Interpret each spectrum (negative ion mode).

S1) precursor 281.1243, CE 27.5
59.0138 81 C2H3O2-
71.0138 68 C3H3O2-
89.0243 46 C3H5O3-
101.0243 65 C4H5O3-
108.0455 26
113.0244 36 C5H5O3-
152.0354 32
161.0454 39 C6H9O5-
176.0717 38
281.1243 100 C11H21O8- precursor
ID: C11H21O8-; most likely C11H22O8 as [M-H]-. No structure assigned. (p = 0.92).
Chance of each structure for C11H22O8 [M-H]-: 0.06 CC(O)C(O)CCOC1OC(CO)C(O)C(O)C1O; 0.05 CC(C)(O)C(O)COC1OC(CO)C(O)C(O)C1O (in silico); 0.89 not listed

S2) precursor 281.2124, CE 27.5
125.0971 5 C8H13O-
137.0972 1 C9H13O-
141.1292 1 C9H17O-
151.1145 1
237.2224 2 C16H29O- (loss of CO2)
281.2128 100 C17H29O3- precursor
ID: C17H29O3-; most likely C17H30O3 as [M-H]-. No structure assigned. (p = 0.99).

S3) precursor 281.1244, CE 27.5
59.0138 100 C2H3O2-
71.0138 75 C3H3O2-
73.0293 16 C3H5O2-
85.0294 21 C4H5O2-
89.0244 73 C3H5O3-
101.0244 63 C4H5O3-
113.0244 42 C5H5O3-
119.0348 32 C4H7O4-
161.0458 30 C6H9O5-
281.1243 73 C11H21O8- precursor
ID: Composition C11H21O8-; not identified further. (p = 1.00).

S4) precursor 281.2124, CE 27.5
57.0344 1 C3H5O-
125.0972 1 C8H13O-
137.0977 2 C9H13O-
139.0768 2 C8H11O2-
141.1286 11 C9H17O-
153.1286 1 C10H17O-
237.2228 4 C16H29O- (loss of CO2)
246.1136 1
263.2013 1 C17H27O2- (loss of H2O)
281.2127 100 C17H29O3- precursor
ID: Composition C17H29O3-; not identified further. (p = 1.00).

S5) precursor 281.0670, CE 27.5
59.0138 3
75.0087 14 C2H3O3-
89.0246 6 C3H5O3-
119.0502 37 C8H7O-
135.0300 100 C4H7O5-
163.0402 58 C9H7O3-
281.0681 4 C13H13O7- precursor
ID: C13H13O7-; most likely C13H14O7 as [M-H]-. No structure assigned. Class: Cinnamic acids and derivatives. (p = 0.99).
Chance of each structure for C13H14O7 [M-H]-: 0.06 O=C(C=Cc1ccc(O)cc1)OC(C(=O)O)C(O)CO (in silico); 0.05 O=C(C=Cc1ccc(O)cc1)OC(CO)C(O)C(=O)O (in silico); 0.04 O=C(C=Cc1ccc(O)cc1)OCC(O)C(O)C(=O)O (in silico); 0.85 not listed

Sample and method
Study organism: Coptis chinensis
MS platform: Q Exactive
Data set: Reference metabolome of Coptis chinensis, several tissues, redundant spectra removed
